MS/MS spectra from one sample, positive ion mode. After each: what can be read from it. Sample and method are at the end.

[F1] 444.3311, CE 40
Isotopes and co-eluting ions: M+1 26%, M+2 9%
57.071;20% = C4H9+,
60.082;28% = C3H10N+,
81.071;15% = C6H9+,
85.029;100% = C4H5O2+,
86.032;38%,
88.112;28% = C5H14N+,
89.060;36%,
99.044;18% = C5H7O2+,
102.128;11% = C6H16N+,
121.065;22% = C8H9O+,
133.086;22%,
165.091;15% = C10H13O2+,
315.180;61% = C16H27O6+,
427.304;24%
Annotation?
acylcarnitine; CAR 17:1;O2; C24H45NO6; [M+H]+. Elutes at 1.0 min.

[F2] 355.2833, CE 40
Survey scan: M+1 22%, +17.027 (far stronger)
55.055;28% = C4H7+,
57.034;16% = C3H5O+,
57.071;29% = C4H9+,
67.055;32% = C5H7+,
69.071;38% = C5H9+,
71.086;23% = C5H11+,
81.070;48% = C6H9+,
83.086;35% = C6H11+,
85.102;32% = C6H13+,
95.086;47% = C7H11+,
97.102;30% = C7H13+,
103.076;11% = C5H11O2+,
109.101;19% = C8H13+,
113.096;14% = C7H13O+,
253.252;14% = C17H33O+,
263.237;13% = C18H31O+,
299.257;40%,
355.284;100% = C21H39O4+ precursor
What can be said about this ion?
Ion formula C21H39O4+; adduct and structure open. Elutes at 1.0 min.

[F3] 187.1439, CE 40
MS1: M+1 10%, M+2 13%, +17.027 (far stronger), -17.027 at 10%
72.081;13% = C4H10N+,
81.070;3%,
84.081;6% = C5H10N+,
88.040;45% = C3H6NO2+,
106.065;3%,
107.069;3%,
112.112;4% = C7H14N+,
116.071;100% = C5H10NO2+,
130.086;4%,
145.034;3%,
155.117;3%,
187.144;99% = C9H19N2O2+ precursor
Identity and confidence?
Ion formula C9H19N2O2+; adduct and structure open. Elutes at 0.6 min.

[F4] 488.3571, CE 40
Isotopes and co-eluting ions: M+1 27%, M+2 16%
57.071;78% = C4H9+,
58.066;9%,
73.029;9% = C3H5O2+,
88.113;28%,
89.060;90%,
93.070;17% = C7H9+,
119.086;10% = C9H11+,
121.065;50% = C8H9O+,
133.086;52%,
147.080;16% = C10H11O+,
165.091;31% = C10H13O2+,
177.111;28%,
209.117;11% = C12H17O3+,
233.190;23% = C16H25O+,
277.216;37%,
359.206;100% = C18H31O7+,
471.330;63%,
488.359;8% = C26H50NO7+ precursor
Annotation?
Ion formula C26H50NO7+; adduct and structure open. Likely class: Benzene and substituted derivatives. Elutes at 1.0 min.

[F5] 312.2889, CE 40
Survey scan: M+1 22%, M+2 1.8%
55.019;8% = C3H3O+,
55.055;8% = C4H7+,
59.056;7%,
60.082;9% = C3H10N+,
67.055;9% = C5H7+,
69.071;17% = C5H9+,
73.029;8% = C3H5O2+,
81.070;10% = C6H9+,
83.086;10% = C6H11+,
87.075;8%,
93.070;9% = C7H9+,
97.066;10% = C6H9O+,
99.044;54% = C5H7O2+,
107.086;11% = C8H11+,
109.101;12% = C8H13+,
121.101;14% = C9H13+,
253.216;59% = C16H29O2+,
312.290;100% = C19H38NO2+ precursor
Which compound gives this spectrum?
Likely formula C19H38NO2 ([M]+, ion C19H38NO2+). Likely class: Organonitrogen compounds. Elutes at 0.9 min.

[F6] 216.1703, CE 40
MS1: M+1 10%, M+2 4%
55.019;2%,
70.066;8% = C4H8N+,
72.081;23% = C4H10N+,
84.081;100% = C5H10N+,
86.097;14% = C5H12N+,
87.045;3%,
88.040;7% = C3H6NO2+,
99.044;14% = C5H7O2+,
100.112;2%,
102.092;4% = C5H12NO+,
110.097;13% = C7H12N+,
115.039;6%,
116.071;15% = C5H10NO2+,
141.139;2%,
147.113;5% = C6H15N2O2+,
159.065;10%,
185.128;9% = C9H17N2O2+,
216.171;15% = C10H22N3O2+ precursor
Identity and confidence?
Likely formula C10H21N3O2 ([M+H]+, ion C10H22N3O2+). Elutes at 0.6 min.

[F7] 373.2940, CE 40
57.071;4% = C4H9+,
60.082;9%,
69.070;3%,
71.086;2%,
81.070;4%,
83.086;4%,
85.029;100% = C4H5O2+,
85.102;2%,
86.032;23%,
95.086;4% = C7H11+,
144.102;2%,
299.257;5%,
314.240;7%,
355.283;9% = C21H39O4+
What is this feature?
Ion formula C21H41O5+; adduct and structure open. This ion alone may not settle the call. Elutes at 1.0 min.

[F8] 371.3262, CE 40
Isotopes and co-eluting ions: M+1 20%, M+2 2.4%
57.071;8% = C4H9+,
58.066;2%,
69.071;2% = C5H9+,
71.086;6% = C5H11+,
81.070;3% = C6H9+,
85.029;17%,
85.102;3% = C6H13+,
86.032;4%,
95.086;3% = C7H11+,
129.055;2%,
268.263;100% = C17H34NO+
Best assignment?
Tentative: Myristamidopropyl betaine (C21H43N2O3, [M]+), CCCCCCCCCCCCCC(=O)NCCC[N+](C)(C)CC(=O)O, or a close isomer. Chain, branch and double-bond positions are not determined. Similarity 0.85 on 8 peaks. Elutes at 0.9 min.

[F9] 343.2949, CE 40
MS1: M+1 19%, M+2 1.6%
57.071;9% = C4H9+,
58.066;2% = C3H8N+,
71.086;4% = C5H11+,
81.070;2% = C6H9+,
85.029;4%,
85.102;2% = C6H13+,
95.086;5% = C7H11+,
105.034;4%,
109.101;3% = C8H13+,
183.175;2% = C12H23O+,
240.232;100% = C15H30NO+
Identity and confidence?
[M+H]+, C19H38N2O3, C(CCCCCCCCCC)C(=O)NCCC[N+](C)(C)CC(=O)[O-], Lauramidopropyl betaine [level 2] Branching and double-bond position are not determined by this spectrum. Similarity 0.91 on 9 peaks. Elutes at 0.8 min.

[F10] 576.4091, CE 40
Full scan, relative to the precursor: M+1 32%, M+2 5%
57.071;84% = C4H9+,
87.044;20% = C4H7O2+,
89.060;100% = C4H9O2+,
91.055;7% = C7H7+,
93.070;10% = C7H9+,
119.085;8% = C9H11+,
121.065;39% = C8H9O+,
133.086;69% = C6H13O3+,
147.080;17% = C10H11O+,
150.067;9%,
165.090;15%,
177.112;21% = C8H17O4+,
233.190;27% = C16H25O+,
277.216;46% = C18H29O2+,
321.241;17%,
447.258;29% = C22H39O9+,
559.383;44% = C30H55O9+,
576.408;15% = C30H58NO9+ precursor
What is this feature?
Ion formula C30H58NO9+; adduct and structure open. Elutes at 0.9 min.

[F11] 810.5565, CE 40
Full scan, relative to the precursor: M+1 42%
57.071;25% = C4H9+,
71.086;32% = C5H11+,
85.102;10% = C6H13+,
87.045;33% = C4H7O2+,
89.060;100% = C4H9O2+,
91.055;12% = C7H7+,
121.065;19% = C8H9O+,
131.070;16% = C6H11O3+,
133.086;57% = C6H13O3+,
147.080;7%,
177.112;27% = C8H17O4+,
184.074;9%,
221.138;8% = C10H21O5+,
247.205;23%,
291.231;28%,
335.257;9% = C21H35O3+,
682.056;9%,
765.799;7%
Best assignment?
Likely formula C41H76O14 ([M+NH4]+, ion C41H80NO14+). Likely class: Phenol ethers. Elutes at 1.0 min.
Possible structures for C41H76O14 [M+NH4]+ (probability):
CCCCCCCCCc1ccc(OCCOCCOCCOCCOCCOCCOCCOCCOCCOCCOCCOCCOCCO)cc1, p=46%
CCCCCCC(C)(C)c1ccc(OCCOCCOCCOCCOCCOCCOCCOCCOCCOCCOCCOCCOCCO)cc1, p=7%
CCC(C)CCC(CC)c1ccc(OCCOCCOCCOCCOCCOCCOCCOCCOCCOCCOCCOCCOCCO)cc1, p=5%
CCCCCC(C)(CC)c1ccc(OCCOCCOCCOCCOCCOCCOCCOCCOCCOCCOCCOCCOCCO)cc1, p=4%
something else, p=38%

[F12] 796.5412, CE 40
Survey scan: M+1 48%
57.071;46% = C4H9+,
87.045;27% = C4H7O2+,
89.060;100% = C4H9O2+,
91.055;6% = C7H7+,
121.065;19% = C8H9O+,
131.070;12% = C6H11O3+,
133.086;65% = C6H13O3+,
147.081;7% = C10H11O+,
150.067;12% = C9H10O2+•,
165.091;10% = C10H13O2+,
175.096;9% = C8H15O4+,
177.112;26% = C8H17O4+,
233.189;17% = C16H25O+,
277.215;32%,
321.242;9% = C20H33O3+,
387.236;6%,
591.301;6%,
796.532;13%
What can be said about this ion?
Likely formula C40H74O14 ([M+NH4]+, ion C40H78NO14+). Likely class: Benzene and substituted derivatives. Elutes at 0.9 min.
Possible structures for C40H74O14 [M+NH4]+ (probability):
Triton X-100.13, CC(C)(C)CC(C)(C)c1ccc(OCCOCCOCCOCCOCCOCCOCCOCCOCCOCCOCCOCCOCCO)cc1, p=48%
CCCCCCCCc1ccc(OCCOCCOCCOCCOCCOCCOCCOCCOCCOCCOCCOCCOCCO)cc1, p=15%
something else, p=37%

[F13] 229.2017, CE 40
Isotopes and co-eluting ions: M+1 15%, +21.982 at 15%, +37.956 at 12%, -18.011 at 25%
67.055;4%,
84.081;3% = C5H10N+,
112.112;4% = C7H14N+,
113.071;38% = C5H9N2O+,
155.117;72% = C8H15N2O+,
169.086;4%,
212.176;11% = C11H22N3O+,
212.200;4%,
229.202;100% = C11H25N4O+ precursor
Which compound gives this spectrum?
Likely formula C11H24N4O ([M+H]+, ion C11H25N4O+). Elutes at 1.1 min.
Possible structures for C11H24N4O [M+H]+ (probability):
NCCCNCCCCN1CCCNC1=O (in silico), p=15%
N-(3-aminopropyl)-N'-(3-isocyanatopropyl)butane-1,4-diamine, NCCCNCCCCNCCCN=C=O, p=3%
something else, p=82%

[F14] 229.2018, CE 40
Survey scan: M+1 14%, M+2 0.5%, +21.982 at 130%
58.066;3% = C3H8N+,
70.066;3%,
84.081;3%,
112.112;5% = C7H14N+,
113.071;39% = C5H9N2O+,
129.139;1%,
142.086;3%,
155.118;70% = C8H15N2O+,
172.144;3%,
212.175;11% = C11H22N3O+,
229.202;100% = C11H25N4O+ precursor
What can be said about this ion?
Likely formula C11H24N4O ([M+H]+, ion C11H25N4O+). Elutes at 0.6 min.
Possible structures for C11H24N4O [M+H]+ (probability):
NCCCNCCCCN1CCCNC1=O (in silico), p=15%
N-(3-aminopropyl)-N'-(3-isocyanatopropyl)butane-1,4-diamine, NCCCNCCCCNCCCN=C=O, p=3%
something else, p=82%

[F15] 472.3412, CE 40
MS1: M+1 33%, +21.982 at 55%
53.039;4% = C4H5+,
55.055;4% = C4H7+,
60.082;19% = C3H10N+,
67.055;20% = C5H7+,
79.055;19% = C6H7+,
81.070;12% = C6H9+,
85.029;71% = C4H5O2+,
91.055;19% = C7H7+,
93.070;15% = C7H9+,
95.086;9% = C7H11+,
105.070;9% = C8H9+,
107.086;6% = C8H11+,
117.070;4% = C9H9+,
119.086;7% = C9H11+,
131.086;4% = C10H11+,
133.101;4% = C10H13+,
144.102;5% = C7H14NO2+,
472.340;100% = C29H46NO4+ precursor
Which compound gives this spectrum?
Ion formula C29H46NO4+; adduct and structure open. Likely class: Fatty Acyls. Elutes at 1.0 min.

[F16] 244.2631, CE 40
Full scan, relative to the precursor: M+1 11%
57.071;20% = C4H9+,
62.061;21% = C2H8NO+,
71.086;6% = C5H11+,
123.081;4%,
205.063;3%,
220.779;3%,
244.263;100% = C15H34NO+ precursor
Best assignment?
Ion formula C15H34NO+; adduct and structure open. Elutes at 0.8 min.

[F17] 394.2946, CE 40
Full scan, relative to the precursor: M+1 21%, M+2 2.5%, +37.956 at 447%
55.055;4%,
57.071;5% = C4H9+,
60.082;19% = C3H10N+,
67.055;9% = C5H7+,
69.070;4% = C5H9+,
79.055;6% = C6H7+,
81.070;13% = C6H9+,
84.081;6% = C5H10N+,
85.029;100% = C4H5O2+,
88.112;12% = C5H14N+,
89.060;7%,
93.070;8% = C7H9+,
95.086;9% = C7H11+,
107.086;4% = C8H11+,
144.102;4%,
195.122;5%,
202.107;4%,
394.294;92% = C23H40NO4+ precursor
What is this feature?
Ion formula C23H40NO4+; adduct and structure open. Likely class: Fatty Acyls. Elutes at 0.8 min.

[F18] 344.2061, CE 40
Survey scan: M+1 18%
58.066;4% = C3H8N+,
73.029;34% = C3H5O2+,
81.070;16% = C6H9+,
84.081;11% = C5H10N+,
90.055;2%,
95.086;3%,
115.039;7% = C5H7O3+,
123.117;19% = C9H15+,
130.086;100% = C6H12NO2+,
156.102;4%,
344.206;45% = C17H30NO6+ precursor
What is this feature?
Ion formula C17H30NO6+; adduct and structure open. Elutes at 0.7 min.

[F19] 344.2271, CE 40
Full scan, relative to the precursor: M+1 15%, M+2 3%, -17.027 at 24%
58.066;5%,
69.093;5%,
81.070;12% = C6H9+,
84.081;6%,
87.045;5% = C4H7O2+,
88.113;19%,
89.060;100% = C4H9O2+,
100.076;8%,
102.092;34%,
115.056;15%,
123.117;8% = C9H15+,
133.086;62% = C6H13O3+,
177.112;16% = C8H17O4+,
203.109;10%,
289.170;5%,
327.040;10%,
327.164;6%,
327.201;76% = C14H31O8+
Identity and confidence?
Ion formula C14H34NO8+; adduct and structure open. Likely class: Organooxygen compounds. Elutes at 0.6 min.

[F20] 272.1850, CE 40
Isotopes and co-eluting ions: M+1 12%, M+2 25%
57.071;6% = C4H9+,
58.066;89% = C3H8N+,
60.082;4% = C3H10N+,
67.055;6% = C5H7+,
72.081;14% = C4H10N+,
79.055;5% = C6H7+,
81.070;26% = C6H9+,
84.081;19% = C5H10N+,
95.086;4% = C7H11+,
100.076;10% = C5H10NO+,
100.113;6% = C6H14N+,
102.092;37% = C5H12NO+,
103.039;11% = C4H7O3+,
111.045;4% = C6H7O2+,
123.117;33% = C9H15+,
160.096;20% = C7H14NO3+,
222.141;4%,
272.185;100% = C14H26NO4+ precursor
What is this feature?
Ion formula C14H26NO4+; adduct and structure open. Elutes at 0.6 min.
Possible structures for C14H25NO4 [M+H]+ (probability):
CC1(C)CC(OC(=O)CCCC(=O)O)CC(C)(C)N1, p=28%
COC(=O)CCC(=O)OC1CC(C)(C)NC(C)(C)C1, p=14%
CC(CC(=O)OC1CC(C)(C)NC(C)(C)C1)C(=O)O, p=5%
something else, p=53%

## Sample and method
Species: Mus musculus
MS platform: Thermo Q Exactive Plus Orbitrap
Study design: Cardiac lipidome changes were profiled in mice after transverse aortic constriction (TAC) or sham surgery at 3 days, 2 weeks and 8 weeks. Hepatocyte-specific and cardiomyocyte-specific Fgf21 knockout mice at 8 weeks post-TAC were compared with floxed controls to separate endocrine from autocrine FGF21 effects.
Sample metadata: treatment: transverse aortic constriction; time: 3 days post-surgery; genotype: Fgf21 floxed control (wild type); method: positive ion mode, reversed phase C18; material: heart
Study: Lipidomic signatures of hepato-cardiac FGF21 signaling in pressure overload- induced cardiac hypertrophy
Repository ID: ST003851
